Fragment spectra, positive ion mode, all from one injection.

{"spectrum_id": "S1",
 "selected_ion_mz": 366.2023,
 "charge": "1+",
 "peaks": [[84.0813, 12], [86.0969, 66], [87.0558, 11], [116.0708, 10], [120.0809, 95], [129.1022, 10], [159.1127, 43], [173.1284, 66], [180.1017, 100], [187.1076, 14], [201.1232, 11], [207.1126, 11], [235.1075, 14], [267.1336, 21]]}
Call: Ion C18H28N3O5+, likely [M+H]+ of C18H27N3O5; structure open. RT = 4.4 min.
Peak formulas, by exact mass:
267.1336: C13H19N2O4+ (loss of C5H9NO)
235.1075: C12H15N2O3+
207.1126: C11H15N2O2+
201.1232: C9H17N2O3+
187.1076: C8H15N2O3+
180.1017: C10H14NO2+
173.1284: C8H17N2O2+
159.1127: C7H15N2O2+
129.1022: C6H13N2O+
116.0708: C5H10NO2+
87.0558: C3H7N2O+
86.0969: C5H12N+
84.0813: C5H10N+

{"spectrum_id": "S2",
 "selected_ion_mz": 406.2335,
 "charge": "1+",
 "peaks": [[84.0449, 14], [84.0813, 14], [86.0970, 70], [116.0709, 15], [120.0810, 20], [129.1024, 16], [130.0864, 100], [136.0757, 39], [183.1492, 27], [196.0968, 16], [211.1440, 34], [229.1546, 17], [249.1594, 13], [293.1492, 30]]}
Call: Ion C21H32N3O5+, likely [M+H]+ of C21H31N3O5; structure open. RT = 4.4 min.
Peak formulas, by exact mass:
293.1492: C15H21N2O4+
249.1594: C14H21N2O2+
229.1546: C11H21N2O3+
211.1440: C11H19N2O2+
196.0968: C10H14NO3+
183.1492: C10H19N2O+
136.0757: C8H10NO+
130.0864: C6H12NO2+
129.1024: C6H13N2O+
116.0709: C5H10NO2+
86.0970: C5H12N+
84.0813: C5H10N+
84.0449: C4H6NO+

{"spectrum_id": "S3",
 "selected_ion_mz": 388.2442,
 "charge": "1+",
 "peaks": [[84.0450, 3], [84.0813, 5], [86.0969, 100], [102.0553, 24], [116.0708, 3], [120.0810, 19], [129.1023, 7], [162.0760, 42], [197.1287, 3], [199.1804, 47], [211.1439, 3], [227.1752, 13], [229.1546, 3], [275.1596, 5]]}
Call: Ion C18H34N3O6+, likely [M+H]+ of C18H33N3O6; structure open. RT = 4.4 min.
Peak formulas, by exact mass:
275.1596: C12H23N2O5+
227.1752: C12H23N2O2+
199.1804: C11H23N2O+
162.0760: C6H12NO4+
129.1023: C6H13N2O+
102.0553: C4H8NO2+
86.0969: C5H12N+
84.0813: C5H10N+

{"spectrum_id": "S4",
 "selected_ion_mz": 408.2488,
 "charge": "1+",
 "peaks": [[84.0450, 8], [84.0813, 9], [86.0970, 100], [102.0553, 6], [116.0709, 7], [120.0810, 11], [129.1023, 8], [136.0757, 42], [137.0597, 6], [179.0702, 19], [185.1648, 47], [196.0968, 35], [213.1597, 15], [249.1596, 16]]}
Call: Ion C21H34N3O5+, likely [M+H]+ of C21H33N3O5; structure open. Likely class: Polypeptides. RT = 4.4 min.
Peak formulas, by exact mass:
249.1596: C14H21N2O2+
213.1597: C11H21N2O2+
196.0968: C10H14NO3+
185.1648: C10H21N2O+
179.0702: C10H11O3+
137.0597: C8H9O2+
136.0757: C8H10NO+
129.1023: C6H13N2O+
116.0709: C5H10NO2+
102.0553: C4H8NO2+
86.0970: C5H12N+
84.0813: C5H10N+
84.0450: C4H6NO+

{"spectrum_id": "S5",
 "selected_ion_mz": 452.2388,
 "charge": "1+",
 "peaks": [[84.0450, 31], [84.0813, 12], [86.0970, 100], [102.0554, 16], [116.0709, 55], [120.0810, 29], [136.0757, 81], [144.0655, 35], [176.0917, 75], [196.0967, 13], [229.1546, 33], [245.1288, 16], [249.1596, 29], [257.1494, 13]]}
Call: Ion C22H34N3O7+, likely [M+H]+ of C22H33N3O7; structure open. Likely class: Polypeptides. RT = 4.4 min.
Peak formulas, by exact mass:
257.1494: C12H21N2O4+
249.1596: C14H21N2O2+
245.1288: C14H17N2O2+
229.1546: C11H21N2O3+
196.0967: C10H14NO3+
176.0917: C7H14NO4+
144.0655: C6H10NO3+
136.0757: C8H10NO+
116.0709: C5H10NO2+
102.0554: C4H8NO2+
86.0970: C5H12N+
84.0813: C5H10N+
84.0450: C4H6NO+

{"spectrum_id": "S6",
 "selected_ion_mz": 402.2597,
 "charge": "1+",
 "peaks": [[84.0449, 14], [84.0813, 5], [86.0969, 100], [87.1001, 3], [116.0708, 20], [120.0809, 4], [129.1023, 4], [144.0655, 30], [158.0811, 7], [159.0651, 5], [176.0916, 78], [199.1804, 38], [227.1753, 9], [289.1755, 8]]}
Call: Ion C19H36N3O6+, likely [M+H]+ of C19H35N3O6; structure open. Likely class: Polypeptides. RT = 4.5 min.
Peak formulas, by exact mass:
289.1755: C13H25N2O5+
227.1753: C12H23N2O2+
199.1804: C11H23N2O+
176.0916: C7H14NO4+
159.0651: C7H11O4+
158.0811: C7H12NO3+
144.0655: C6H10NO3+
129.1023: C6H13N2O+
116.0708: C5H10NO2+
86.0969: C5H12N+
84.0813: C5H10N+
84.0449: C4H6NO+

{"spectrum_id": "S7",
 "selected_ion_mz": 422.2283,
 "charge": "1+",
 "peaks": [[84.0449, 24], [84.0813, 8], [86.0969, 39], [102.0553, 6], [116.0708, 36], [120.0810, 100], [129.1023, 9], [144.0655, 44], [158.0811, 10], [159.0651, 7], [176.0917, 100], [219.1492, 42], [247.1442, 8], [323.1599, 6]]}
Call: Ion C21H32N3O6+, likely [M+H]+ of C21H31N3O6; structure open. RT = 4.5 min.
Peak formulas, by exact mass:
323.1599: C16H23N2O5+ (loss of C5H9NO)
247.1442: C14H19N2O2+
219.1492: C13H19N2O+
176.0917: C7H14NO4+
159.0651: C7H11O4+
158.0811: C7H12NO3+
144.0655: C6H10NO3+
129.1023: C6H13N2O+
116.0708: C5H10NO2+
102.0553: C4H8NO2+
86.0969: C5H12N+
84.0813: C5H10N+
84.0449: C4H6NO+

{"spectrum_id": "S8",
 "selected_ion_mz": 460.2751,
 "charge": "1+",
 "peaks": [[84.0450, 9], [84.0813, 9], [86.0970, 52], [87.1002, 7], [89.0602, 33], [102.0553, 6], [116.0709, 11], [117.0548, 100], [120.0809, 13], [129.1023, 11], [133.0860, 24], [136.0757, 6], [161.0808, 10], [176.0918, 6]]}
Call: Composition C19H42NO11+; not identified further. RT = 4.5 min.
Peak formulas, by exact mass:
176.0918: C7H14NO4+
161.0808: C7H13O4+
133.0860: C6H13O3+
117.0548: C5H9O3+
89.0602: C4H9O2+

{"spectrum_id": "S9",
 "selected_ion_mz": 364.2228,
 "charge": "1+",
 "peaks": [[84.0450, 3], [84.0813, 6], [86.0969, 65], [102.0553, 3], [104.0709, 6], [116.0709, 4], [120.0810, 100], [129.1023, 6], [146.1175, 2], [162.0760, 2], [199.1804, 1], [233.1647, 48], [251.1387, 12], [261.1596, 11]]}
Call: Ion C19H30N3O4+, likely [M+H]+ of C19H29N3O4; structure open. RT = 4.6 min.
Peak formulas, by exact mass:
261.1596: C15H21N2O2+
251.1387: C13H19N2O3+
233.1647: C14H21N2O+
129.1023: C6H13N2O+
116.0709: C5H10NO2+
104.0709: C4H10NO2+
86.0969: C5H12N+
84.0813: C5H10N+

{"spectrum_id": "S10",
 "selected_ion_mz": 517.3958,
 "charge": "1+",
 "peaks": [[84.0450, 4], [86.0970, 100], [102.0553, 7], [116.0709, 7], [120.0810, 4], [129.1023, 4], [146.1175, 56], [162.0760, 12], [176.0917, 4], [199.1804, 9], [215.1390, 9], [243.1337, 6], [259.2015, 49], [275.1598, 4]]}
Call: Composition C26H53N4O6+; not identified further. RT = 4.6 min.
Ranked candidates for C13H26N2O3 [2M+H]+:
Leu-leu-ome, COC(=O)C(CC(C)C)NC(=O)C(N)CC(C)C: 0.30
not listed: 0.70
Peak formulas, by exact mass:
259.2015: C13H27N2O3+
243.1337: C11H19N2O4+
215.1390: C10H19N2O3+
199.1804: C11H23N2O+
162.0760: C6H12NO4+
146.1175: C7H16NO2+
129.1023: C6H13N2O+
116.0709: C5H10NO2+
102.0553: C4H8NO2+
86.0970: C5H12N+
84.0450: C4H6NO+

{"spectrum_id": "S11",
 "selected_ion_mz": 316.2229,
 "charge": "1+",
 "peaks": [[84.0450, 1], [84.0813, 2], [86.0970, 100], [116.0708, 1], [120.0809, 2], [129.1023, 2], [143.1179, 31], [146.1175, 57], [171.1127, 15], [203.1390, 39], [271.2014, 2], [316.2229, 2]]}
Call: Level 3: related to the [M+H]+ ion of H-Leu-Ile-OH, CCC(C)C(NC(=O)C(N)CC(C)C)C(=O)O, with +C3H5NO (+71.0371 Da). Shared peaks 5, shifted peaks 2. Formula C15H29N3O4, [M+H]+. The link is tentative. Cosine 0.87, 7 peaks. RT = 4.6 min.
Peak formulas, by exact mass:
316.2229: C15H30N3O4+ (precursor)
203.1390: C9H19N2O3+
146.1175: C7H16NO2+
143.1179: C7H15N2O+
129.1023: C6H13N2O+
116.0708: C5H10NO2+
86.0970: C5H12N+
84.0813: C5H10N+

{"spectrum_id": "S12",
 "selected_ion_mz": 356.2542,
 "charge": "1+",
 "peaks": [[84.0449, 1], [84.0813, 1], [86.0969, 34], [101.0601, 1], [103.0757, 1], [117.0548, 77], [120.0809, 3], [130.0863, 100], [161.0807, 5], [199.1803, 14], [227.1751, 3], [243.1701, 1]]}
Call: Ion C18H34N3O4+, likely [M+H]+ of C18H33N3O4; structure open. RT = 4.6 min.
Ranked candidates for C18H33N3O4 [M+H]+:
CCC(C)C(N)C(=O)NC(C(=O)N1CCCC1C(=O)OC)C(C)CC (in silico): 0.06
CCC(C)C(NC(=O)C(N)CC(C)C)C(=O)N1CCCC1C(=O)OC (in silico): 0.05
not listed: 0.89
Peak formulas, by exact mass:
199.1803: C11H23N2O+
161.0807: C7H13O4+
130.0863: C6H12NO2+
117.0548: C5H9O3+
86.0969: C5H12N+

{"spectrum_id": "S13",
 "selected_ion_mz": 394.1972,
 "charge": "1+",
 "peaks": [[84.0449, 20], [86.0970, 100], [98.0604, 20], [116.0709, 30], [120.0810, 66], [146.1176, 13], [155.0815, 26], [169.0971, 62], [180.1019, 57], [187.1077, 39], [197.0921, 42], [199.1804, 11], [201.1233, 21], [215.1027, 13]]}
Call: Ion C19H28N3O6+, likely [M+H]+ of C19H27N3O6; structure open. RT = 4.6 min.
Peak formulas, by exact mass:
215.1027: C9H15N2O4+
201.1233: C9H17N2O3+
199.1804: C11H23N2O+
197.0921: C9H13N2O3+
187.1077: C8H15N2O3+
180.1019: C10H14NO2+
169.0971: C8H13N2O2+
155.0815: C7H11N2O2+
146.1176: C7H16NO2+
116.0709: C5H10NO2+
98.0604: C5H8NO+
86.0970: C5H12N+
84.0449: C4H6NO+

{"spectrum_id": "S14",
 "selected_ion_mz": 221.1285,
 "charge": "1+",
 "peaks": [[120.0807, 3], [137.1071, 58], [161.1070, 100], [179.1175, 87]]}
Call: Ion C12H17N2O2+, likely [M+H]+ of C12H16N2O2; structure open. Likely class: Benzene and substituted derivatives. RT = 4.6 min.
Ranked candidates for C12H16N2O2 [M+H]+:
N-(2-acetamido-4,5-dimethylphenyl)acetamide, CC(=O)Nc1cc(C)c(C)cc1NC(C)=O: 0.30
not listed: 0.70
Peak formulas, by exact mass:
179.1175: C10H15N2O+ (loss of C2H2O)
161.1070: C10H13N2+ (loss of C2H4O2)
137.1071: C8H13N2+ (loss of C4H4O2)

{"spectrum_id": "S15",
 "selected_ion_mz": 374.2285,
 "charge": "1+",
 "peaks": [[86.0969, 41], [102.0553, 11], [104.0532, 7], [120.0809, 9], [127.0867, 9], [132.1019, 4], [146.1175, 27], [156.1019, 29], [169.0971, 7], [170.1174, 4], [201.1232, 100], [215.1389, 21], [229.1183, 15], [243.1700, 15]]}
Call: Ion C17H32N3O6+, likely [M+H]+ of C17H31N3O6; structure open. Likely class: Polypeptides. RT = 4.7 min.
Peak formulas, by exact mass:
243.1700: C12H23N2O3+
229.1183: C10H17N2O4+
215.1389: C10H19N2O3+
201.1232: C9H17N2O3+
169.0971: C8H13N2O2+
156.1019: C8H14NO2+
146.1175: C7H16NO2+
132.1019: C6H14NO2+
127.0867: C6H11N2O+
102.0553: C4H8NO2+
86.0969: C5H12N+

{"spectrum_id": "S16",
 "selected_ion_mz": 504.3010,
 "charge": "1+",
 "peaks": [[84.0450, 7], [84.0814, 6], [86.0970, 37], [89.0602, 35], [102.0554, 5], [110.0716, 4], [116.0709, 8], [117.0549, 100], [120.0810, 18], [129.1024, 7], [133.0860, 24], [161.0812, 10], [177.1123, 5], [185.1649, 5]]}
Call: Composition C21H46NO12+; not identified further. Likely class: Carboxylic acids and derivatives. RT = 4.7 min.
Peak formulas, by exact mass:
177.1123: C8H17O4+
161.0812: C7H13O4+
133.0860: C6H13O3+
117.0549: C5H9O3+
89.0602: C4H9O2+

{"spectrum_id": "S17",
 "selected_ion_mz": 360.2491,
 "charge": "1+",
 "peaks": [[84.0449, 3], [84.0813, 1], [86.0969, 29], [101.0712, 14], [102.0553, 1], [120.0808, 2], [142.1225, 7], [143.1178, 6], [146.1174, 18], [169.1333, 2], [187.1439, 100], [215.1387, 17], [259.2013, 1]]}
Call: Ion C17H34N3O5+, likely [M+H]+ of C17H33N3O5; structure open. Likely class: Polypeptides. RT = 4.8 min.
Peak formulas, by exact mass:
215.1387: C10H19N2O3+
187.1439: C9H19N2O2+
146.1174: C7H16NO2+
143.1178: C7H15N2O+
142.1225: C8H16NO+
101.0712: C4H9N2O+
86.0969: C5H12N+

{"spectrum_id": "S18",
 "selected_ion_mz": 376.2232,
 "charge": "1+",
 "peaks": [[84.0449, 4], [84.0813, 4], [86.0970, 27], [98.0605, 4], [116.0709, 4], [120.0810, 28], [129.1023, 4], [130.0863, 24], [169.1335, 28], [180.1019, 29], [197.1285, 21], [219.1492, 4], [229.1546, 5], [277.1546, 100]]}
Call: Ion C20H30N3O4+, likely [M+H]+ of C20H29N3O4; structure open. RT = 4.8 min.
Ranked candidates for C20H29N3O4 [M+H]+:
COC(=O)C(Cc1ccccc1)NC(=O)C(NC(=O)C1CCCN1)C(C)C (in silico): 0.08
COC(=O)C(Cc1ccccc1)NC(=O)C1CCCN1C(=O)C(N)C(C)C (in silico): 0.04
not listed: 0.88
Peak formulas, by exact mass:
277.1546: C15H21N2O3+ (loss of C5H9NO)
229.1546: C11H21N2O3+
197.1285: C10H17N2O2+
180.1019: C10H14NO2+
169.1335: C9H17N2O+
130.0863: C6H12NO2+
129.1023: C6H13N2O+
98.0605: C5H8NO+
86.0970: C5H12N+

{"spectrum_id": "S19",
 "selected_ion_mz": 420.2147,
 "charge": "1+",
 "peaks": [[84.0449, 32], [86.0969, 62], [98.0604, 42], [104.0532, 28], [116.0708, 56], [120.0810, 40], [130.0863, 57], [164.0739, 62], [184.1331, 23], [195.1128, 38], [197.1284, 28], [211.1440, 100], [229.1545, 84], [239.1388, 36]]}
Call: Ion C18H34N3O6S+, likely [M+H]+ of C18H33N3O6S; structure open. RT = 4.8 min.
Peak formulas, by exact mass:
239.1388: C12H19N2O3+
229.1545: C11H21N2O3+
211.1440: C11H19N2O2+
197.1284: C10H17N2O2+
195.1128: C10H15N2O2+
184.1331: C10H18NO2+
164.0739: C6H14NO2S+
130.0863: C6H12NO2+
116.0708: C5H10NO2+
104.0532: C4H10NS+
98.0604: C5H8NO+
86.0969: C5H12N+
84.0449: C4H6NO+

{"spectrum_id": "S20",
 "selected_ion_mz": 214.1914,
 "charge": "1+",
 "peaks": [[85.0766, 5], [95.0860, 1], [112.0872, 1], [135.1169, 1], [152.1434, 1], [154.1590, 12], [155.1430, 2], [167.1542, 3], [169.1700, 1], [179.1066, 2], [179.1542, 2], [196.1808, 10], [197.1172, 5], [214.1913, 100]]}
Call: Ion C11H24N3O+, likely [M+H]+ of C11H23N3O; structure open. RT = 4.8 min.
Peak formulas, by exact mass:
214.1913: C11H24N3O+ (precursor)
196.1808: C11H22N3+ (loss of H2O)
179.1542: C11H19N2+ (loss of H2O + NH3)
169.1700: C10H21N2+ (loss of CH3NO)
167.1542: C10H19N2+ (loss of CH5NO)
155.1430: C10H19O+ (loss of CH5N3)
154.1590: C10H20N+ (loss of CH4N2O)
152.1434: C10H18N+ (loss of CH6N2O)
135.1169: C10H15+ (loss of CH9N3O)
112.0872: C5H10N3+
95.0860: C7H11+
85.0766: C4H9N2+

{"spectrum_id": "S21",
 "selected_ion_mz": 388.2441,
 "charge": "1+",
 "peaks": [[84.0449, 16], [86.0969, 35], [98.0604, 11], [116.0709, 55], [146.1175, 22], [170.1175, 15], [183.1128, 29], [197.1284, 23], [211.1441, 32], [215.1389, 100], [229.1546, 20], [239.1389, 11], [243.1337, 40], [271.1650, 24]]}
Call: Ion C18H34N3O6+, likely [M+H]+ of C18H33N3O6; structure open. Likely class: Polypeptides. RT = 4.9 min.
Peak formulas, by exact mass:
271.1650: C13H23N2O4+
243.1337: C11H19N2O4+
239.1389: C12H19N2O3+
229.1546: C11H21N2O3+
215.1389: C10H19N2O3+
211.1441: C11H19N2O2+
197.1284: C10H17N2O2+
183.1128: C9H15N2O2+
170.1175: C9H16NO2+
146.1175: C7H16NO2+
116.0709: C5H10NO2+
98.0604: C5H8NO+
86.0969: C5H12N+
84.0449: C4H6NO+

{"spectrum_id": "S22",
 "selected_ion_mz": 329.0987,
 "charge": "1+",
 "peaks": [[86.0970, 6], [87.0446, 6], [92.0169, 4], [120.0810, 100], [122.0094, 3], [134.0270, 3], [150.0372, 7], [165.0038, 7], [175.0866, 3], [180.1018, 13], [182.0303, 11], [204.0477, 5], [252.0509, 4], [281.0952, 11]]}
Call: Ion C14H21N2O3S2+, likely [M+H]+ of C14H20N2O3S2; structure open. Likely class: Carboxylic acids and derivatives. RT = 4.9 min.
Ranked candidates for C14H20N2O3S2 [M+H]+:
COC(=O)C(Cc1ccccc1)NC(=O)C(N)CSSC (in silico): 0.16
not listed: 0.84
Peak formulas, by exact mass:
281.0952: C13H17N2O3S+ (loss of CH4S)
252.0509: C12H14NOS2+ (loss of C2H7NO2)
204.0477: C11H10NOS+
182.0303: C5H12NO2S2+
180.1018: C10H14NO2+
165.0038: C5H9O2S2+
150.0372: C8H8NS+
87.0446: C4H7O2+
86.0970: C5H12N+

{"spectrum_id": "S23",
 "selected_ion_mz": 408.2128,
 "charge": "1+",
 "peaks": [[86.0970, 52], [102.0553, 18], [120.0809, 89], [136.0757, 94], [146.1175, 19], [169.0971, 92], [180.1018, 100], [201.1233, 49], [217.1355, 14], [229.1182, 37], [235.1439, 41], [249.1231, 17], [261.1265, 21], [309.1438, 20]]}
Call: Ion C20H30N3O6+, likely [M+H]+ of C20H29N3O6; structure open. RT = 4.9 min.
Peak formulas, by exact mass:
309.1438: C15H21N2O5+ (loss of C5H9NO)
261.1265: C17H15N3+•
249.1231: C13H17N2O3+
235.1439: C13H19N2O2+
229.1182: C10H17N2O4+
201.1233: C9H17N2O3+
180.1018: C10H14NO2+
169.0971: C8H13N2O2+
146.1175: C7H16NO2+
136.0757: C8H10NO+
102.0553: C4H8NO2+
86.0970: C5H12N+

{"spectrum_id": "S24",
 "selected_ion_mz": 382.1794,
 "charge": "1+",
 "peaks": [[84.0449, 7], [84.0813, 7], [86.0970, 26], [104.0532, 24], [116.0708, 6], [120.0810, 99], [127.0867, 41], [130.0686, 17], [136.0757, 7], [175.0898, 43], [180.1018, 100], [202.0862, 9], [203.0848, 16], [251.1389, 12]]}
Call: Ion C18H28N3O4S+, likely [M+H]+ of C18H27N3O4S; structure open. Likely class: Polypeptides. RT = 5.0 min.
Ranked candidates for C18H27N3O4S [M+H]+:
COC(=O)C(Cc1ccccc1)NC(=O)C(CCSC)NC(=O)C(C)N (in silico): 0.12
not listed: 0.88
Peak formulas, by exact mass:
251.1389: C13H19N2O3+
202.0862: C12H12NO2+
180.1018: C10H14NO2+
175.0898: C7H15N2OS+
136.0757: C8H10NO+
130.0686: C6H12NS+
127.0867: C6H11N2O+
116.0708: C5H10NO2+
104.0532: C4H10NS+
86.0970: C5H12N+
84.0813: C5H10N+
84.0449: C4H6NO+

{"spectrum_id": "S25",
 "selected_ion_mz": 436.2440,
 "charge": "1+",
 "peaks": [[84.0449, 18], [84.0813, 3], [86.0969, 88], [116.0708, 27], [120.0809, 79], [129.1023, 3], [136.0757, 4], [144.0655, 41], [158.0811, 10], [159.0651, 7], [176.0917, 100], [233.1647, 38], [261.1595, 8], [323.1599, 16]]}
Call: Ion C22H34N3O6+, likely [M+H]+ of C22H33N3O6; structure open. RT = 5.0 min.
Peak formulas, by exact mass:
323.1599: C16H23N2O5+
261.1595: C15H21N2O2+
233.1647: C14H21N2O+
176.0917: C7H14NO4+
159.0651: C7H11O4+
158.0811: C7H12NO3+
144.0655: C6H10NO3+
116.0708: C5H10NO2+
86.0969: C5H12N+
84.0449: C4H6NO+

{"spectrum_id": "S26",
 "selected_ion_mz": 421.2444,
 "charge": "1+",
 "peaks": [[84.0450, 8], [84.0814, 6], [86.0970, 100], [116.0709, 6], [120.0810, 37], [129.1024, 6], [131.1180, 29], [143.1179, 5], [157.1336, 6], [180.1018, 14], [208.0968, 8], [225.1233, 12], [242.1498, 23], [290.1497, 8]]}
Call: Ion C21H33N4O5+, likely [M+H]+ of C21H32N4O5; structure open. RT = 5.0 min.
Peak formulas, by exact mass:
290.1497: C15H20N3O3+
242.1498: C11H20N3O3+
225.1233: C11H17N2O3+
208.0968: C11H14NO3+
180.1018: C10H14NO2+
157.1336: C8H17N2O+
143.1179: C7H15N2O+
131.1180: C6H15N2O+
129.1024: C6H13N2O+
116.0709: C5H10NO2+
86.0970: C5H12N+
84.0814: C5H10N+
84.0450: C4H6NO+

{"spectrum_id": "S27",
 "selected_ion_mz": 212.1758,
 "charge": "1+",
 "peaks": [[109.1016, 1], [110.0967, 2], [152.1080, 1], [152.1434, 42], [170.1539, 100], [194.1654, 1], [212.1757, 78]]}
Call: Ion C11H22N3O+, likely [M+H]+ of C11H21N3O; structure open. RT = 5.1 min.
Peak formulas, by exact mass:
212.1757: C11H22N3O+ (precursor)
170.1539: C10H20NO+ (loss of CH2N2)
152.1434: C10H18N+ (loss of CH4N2O)

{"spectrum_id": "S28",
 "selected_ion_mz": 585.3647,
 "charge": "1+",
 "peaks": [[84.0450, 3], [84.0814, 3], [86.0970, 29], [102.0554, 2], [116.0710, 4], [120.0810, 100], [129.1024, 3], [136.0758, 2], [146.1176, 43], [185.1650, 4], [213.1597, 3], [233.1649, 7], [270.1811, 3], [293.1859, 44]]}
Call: Composition C32H49N4O6+; not identified further. Likely class: Carboxylic acids and derivatives. RT = 5.1 min.
Ranked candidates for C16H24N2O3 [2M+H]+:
COC(=O)C(Cc1ccccc1)NC(=O)C(N)CC(C)C: 0.30
methyl 2-(2-aminohexanoylamino)-3-phenylpropanoate, CCCCC(N)C(=O)NC(Cc1ccccc1)C(=O)OC: 0.04
not listed: 0.66
Peak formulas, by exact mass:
293.1859: C16H25N2O3+
233.1649: C14H21N2O+
146.1176: C7H16NO2+
86.0970: C5H12N+

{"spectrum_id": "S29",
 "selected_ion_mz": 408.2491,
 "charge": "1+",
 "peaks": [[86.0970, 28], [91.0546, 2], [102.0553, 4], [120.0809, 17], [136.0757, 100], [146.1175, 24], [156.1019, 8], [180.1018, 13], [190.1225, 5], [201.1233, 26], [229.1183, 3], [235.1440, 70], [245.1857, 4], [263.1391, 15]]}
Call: Ion C21H34N3O5+, likely [M+H]+ of C21H33N3O5; structure open. Likely class: Polypeptides. RT = 5.1 min.
Ranked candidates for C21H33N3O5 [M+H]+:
COC(=O)C(CC(C)C)NC(=O)C(NC(=O)C(N)Cc1ccc(O)cc1)C(C)C (in silico): 0.06
CCC(C)C(NC(=O)C(NC(=O)C(N)Cc1ccc(O)cc1)C(C)C)C(=O)OC (in silico): 0.04
not listed: 0.90
Peak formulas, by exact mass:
263.1391: C14H19N2O3+
235.1440: C13H19N2O2+
201.1233: C9H17N2O3+
190.1225: C12H16NO+
180.1018: C10H14NO2+
156.1019: C8H14NO2+
146.1175: C7H16NO2+
136.0757: C8H10NO+
86.0970: C5H12N+

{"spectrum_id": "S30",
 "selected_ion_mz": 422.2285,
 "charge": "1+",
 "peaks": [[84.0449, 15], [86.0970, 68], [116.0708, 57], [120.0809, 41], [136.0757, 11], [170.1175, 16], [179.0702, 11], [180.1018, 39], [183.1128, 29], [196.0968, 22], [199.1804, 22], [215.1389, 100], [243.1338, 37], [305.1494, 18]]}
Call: Ion C21H32N3O6+, likely [M+H]+ of C21H31N3O6; structure open. Likely class: Polypeptides. RT = 5.2 min.
Peak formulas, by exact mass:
305.1494: C16H21N2O4+
243.1338: C11H19N2O4+
215.1389: C10H19N2O3+
199.1804: C11H23N2O+
196.0968: C10H14NO3+
183.1128: C9H15N2O2+
180.1018: C10H14NO2+
179.0702: C10H11O3+
170.1175: C9H16NO2+
136.0757: C8H10NO+
116.0708: C5H10NO2+
86.0970: C5H12N+
84.0449: C4H6NO+

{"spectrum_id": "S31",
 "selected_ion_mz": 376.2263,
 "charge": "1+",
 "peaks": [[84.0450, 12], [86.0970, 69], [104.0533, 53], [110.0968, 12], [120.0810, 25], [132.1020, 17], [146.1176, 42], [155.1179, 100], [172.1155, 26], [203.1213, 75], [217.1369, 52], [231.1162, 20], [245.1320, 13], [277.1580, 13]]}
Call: Ion C17H34N3O4S+, likely [M+H]+ of C17H33N3O4S; structure open. Likely class: Carboxylic acids and derivatives. RT = 5.2 min.
Peak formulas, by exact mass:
277.1580: C12H25N2O3S+ (loss of C5H9NO)
245.1320: C11H21N2O2S+
231.1162: C10H19N2O2S+
217.1369: C10H21N2OS+
203.1213: C9H19N2OS+
172.1155: C9H18NS+
155.1179: C8H15N2O+
146.1176: C7H16NO2+
132.1020: C6H14NO2+
110.0968: C7H12N+
104.0533: C4H10NS+
86.0970: C5H12N+
84.0450: C4H6NO+

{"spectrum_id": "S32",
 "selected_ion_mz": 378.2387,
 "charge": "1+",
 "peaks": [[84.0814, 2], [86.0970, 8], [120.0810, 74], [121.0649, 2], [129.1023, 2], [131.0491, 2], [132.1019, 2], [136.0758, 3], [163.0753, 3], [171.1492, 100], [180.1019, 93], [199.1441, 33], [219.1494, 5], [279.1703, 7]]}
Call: Ion C20H32N3O4+, likely [M+H]+ of C20H31N3O4; structure open. Likely class: Polypeptides. RT = 5.2 min.
Ranked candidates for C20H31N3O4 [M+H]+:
COC(=O)C(Cc1ccccc1)NC(=O)C(NC(=O)C(N)C(C)C)C(C)C (in silico): 0.21
not listed: 0.79
Peak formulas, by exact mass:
279.1703: C15H23N2O3+ (loss of C5H9NO)
219.1494: C13H19N2O+
199.1441: C10H19N2O2+
180.1019: C10H14NO2+
171.1492: C9H19N2O+
86.0970: C5H12N+

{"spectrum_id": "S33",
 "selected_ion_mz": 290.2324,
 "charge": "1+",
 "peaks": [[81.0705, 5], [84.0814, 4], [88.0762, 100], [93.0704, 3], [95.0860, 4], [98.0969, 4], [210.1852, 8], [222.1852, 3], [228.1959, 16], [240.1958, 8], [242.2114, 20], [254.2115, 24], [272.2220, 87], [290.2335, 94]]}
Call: Composition C15H32NO4+; not identified further. RT = 5.2 min.
Peak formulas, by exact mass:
290.2335: C15H32NO4+ (precursor)
272.2220: C15H30NO3+ (loss of H2O)
254.2115: C15H28NO2+ (loss of 2 H2O)
242.2114: C14H28NO2+ (loss of CH4O2)
240.1958: C14H26NO2+ (loss of CH6O2)
228.1959: C13H26NO2+ (loss of C2H6O2)
210.1852: C13H24NO+ (loss of C2H8O3)
98.0969: C6H12N+
95.0860: C7H11+
88.0762: C4H10NO+
81.0705: C6H9+

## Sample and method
Source given for the study: Lingulodinium
MS platform: Q Exactive
Material: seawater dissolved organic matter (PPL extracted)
Method: positive mode
Setting: coastal pier, red tide bloom
Study: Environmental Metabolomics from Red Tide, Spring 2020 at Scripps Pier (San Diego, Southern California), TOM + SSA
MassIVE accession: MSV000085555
